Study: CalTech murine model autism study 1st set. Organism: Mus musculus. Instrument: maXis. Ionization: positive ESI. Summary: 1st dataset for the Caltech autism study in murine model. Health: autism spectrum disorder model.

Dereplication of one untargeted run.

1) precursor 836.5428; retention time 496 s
157.0971;57, 184.0694;531, 207.9906;99, 341.3033;105 (C21H41O3+), 342.3042;120, 418.3006;70, 448.8870;57, 553.5298;59 (C39H69O+), 649.5023;126 (C39H69O7+ (C7H10NO3P lost)), 651.5327;1000
652.5403;328 (C39H75NO4P+ (C7H4O6 lost)), 653.5412;276, 654.5643;78, 655.5592;76 (C43H75O4+ (C3H4NO6P lost)), 807.9815;59, 834.5167;91, 834.6068;124, 836.5459;343 (C46H79NO10P+ precursor)
Best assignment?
phosphatidylserine; PS 40:6; C46H78NO10P; [M+H]+.

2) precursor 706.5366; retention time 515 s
184.0721;1000 (C5H15NO4P+), 185.0847;35, 219.1261;25, 339.2913;33, 563.5394;23, 644.0753;23, 704.5156;37, 706.5370;622 (C38H77NO8P+ precursor)
What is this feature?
phosphatidylcholine; PC 30:0; C38H76NO8P; [M+H]+. Sum composition; the individual chains are not resolved.

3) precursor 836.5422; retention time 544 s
117.0672;34, 119.0868;36, 124.9976;65, 184.0736;925, 185.0818;59, 341.3083;45, 385.2704;32, 526.3068;28, 649.5115;62 (C36H74O7P+ (C10H5NO3 lost)), 651.4647;31
651.5363;1000, 652.5369;437, 653.5477;170 (C43H73O4+ (C3H6NO6P lost)), 654.5344;54, 655.5845;50, 808.0544;29, 834.5942;370, 836.5473;311 (C46H79NO10P+ precursor)
Best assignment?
Fragments are those of a phosphatidylserine. Mass fits PS 40:6, C46H78NO10P, as [M+H]+.

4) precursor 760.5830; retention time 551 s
125.0003;23, 184.0722;1000 (C5H15NO4P+), 185.0731;27, 575.4984;39, 577.5184;80, 578.5150;48, 757.5587;24, 758.5709;161, 760.5858;192 (C42H83NO8P+ precursor)
Which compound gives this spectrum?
Fragments are those of a phosphatidylcholine. Mass fits PC 34:1, C42H82NO8P, as [M+H]+.

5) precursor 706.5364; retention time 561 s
184.0728;1000 (C5H15NO4P+), 185.0766;158, 186.0741;33, 267.2931;37, 302.8120;36, 313.2744;35, 314.2701;73, 339.2860;79 (C21H39O3+), 340.2818;70 (C20H38NO3+), 353.1905;40
365.2628;26, 390.2756;47 (C20H41NO4P+), 391.3012;48, 437.2852;36, 453.8004;26, 703.5481;156, 704.5602;85, 706.5380;271 (C38H77NO8P+ precursor)
What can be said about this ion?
Level 3: PC 30:0 | C38H76NO8P | [M+H]+.

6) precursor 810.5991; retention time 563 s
124.9990;43 (C2H6O4P+), 184.0728;1000 (C5H15NO4P+), 185.0765;94, 341.3009;88, 342.3045;39, 354.2974;26, 395.3144;21, 625.5149;34, 626.5397;25, 627.5320;377 (C41H71O4+ (C5H14NO4P lost))
628.4737;20, 628.5397;138, 629.5458;55, 807.5627;29, 808.5173;26, 808.5809;59, 810.5972;323 (C46H85NO8P+ precursor)
What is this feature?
PC 38:4, C46H84NO8P, [M+H]+; phosphatidylcholine by its class-specific fragments.

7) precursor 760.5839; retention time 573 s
124.9989;25, 184.0728;1000 (C5H15NO4P+), 185.0764;24, 577.5170;72 (C37H69O4+ (C5H14NO4P lost)), 758.5681;145, 760.5862;211 (C42H83NO8P+ precursor)
What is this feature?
phosphatidylcholine; PC 34:1; C42H82NO8P; [M+H]+.

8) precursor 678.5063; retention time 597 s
124.9993;61 (C2H6O4P+), 184.0724;1000 (C5H15NO4P+), 185.0749;50, 678.5080;374 (C36H73NO8P+ precursor)
Which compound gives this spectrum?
Fragments are those of a phosphatidylcholine. Mass fits PC 28:0, C36H72NO8P, as [M+H]+.

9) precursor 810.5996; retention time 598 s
124.9999;41 (C2H6O4P+), 184.0729;1000 (C5H15NO4P+), 185.0748;68, 627.5338;83 (C41H71O4+ (C5H14NO4P lost)), 628.5353;29, 810.6021;360 (C46H85NO8P+ precursor)
Identity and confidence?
[M+H]+ of PC 38:4, C46H84NO8P (rule-based lipid annotation).

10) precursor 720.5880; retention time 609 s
85.0987;21, 87.0978;30, 184.0720;1000 (C5H15NO4P+), 185.0782;186, 520.8577;21, 549.4805;33, 577.5142;51 (C37H69O4+ (C3H14NO3P lost)), 578.5165;45, 584.1209;27, 649.7354;25
712.1414;21, 717.4856;30, 717.5280;55, 718.4590;39, 718.5526;99, 719.0573;25, 720.5898;325 (C40H83NO7P+ precursor)
Identity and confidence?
[M+H]+ of PC O-32:0, C40H82NO7P (rule-based lipid annotation).

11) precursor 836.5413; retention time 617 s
124.9983;60 (C2H6O4P+), 149.0945;42 (C10H13O+), 184.0727;1000 (C5H15NO4P+), 185.0756;47, 284.0005;58, 341.3027;42 (C21H41O3+), 649.5193;45, 650.5264;48 (C39H73NO4P+ (C7H6O6 lost)), 651.5346;673, 652.5397;290
653.5431;131, 655.5712;81, 697.5195;75, 774.5067;61 (C44H73NO8P+ (C2H6O2 lost)), 832.5972;43, 834.5147;78, 834.5864;41, 836.5368;189 (C46H79NO10P+ precursor)
What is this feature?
Likely formula C46H78NO10P ([M+H]+, ion C46H79NO10P+). Class: Glycerophospholipids. Estimated probability 0.94.

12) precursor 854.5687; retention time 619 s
125.0006;78, 184.0456;35, 184.0725;1000 (C5H15NO4P+), 185.0773;137, 209.0070;32, 265.9814;48, 305.9787;142, 313.2767;45, 478.3417;38, 505.3358;33
599.5030;181, 726.5146;44, 783.5668;37, 807.9952;38, 809.0082;59, 851.0591;53, 851.5463;62, 854.5664;365 (C50H81NO8P+ precursor)
Which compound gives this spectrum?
[M+H]+ of PC 42:10, C50H80NO8P (rule-based lipid annotation).
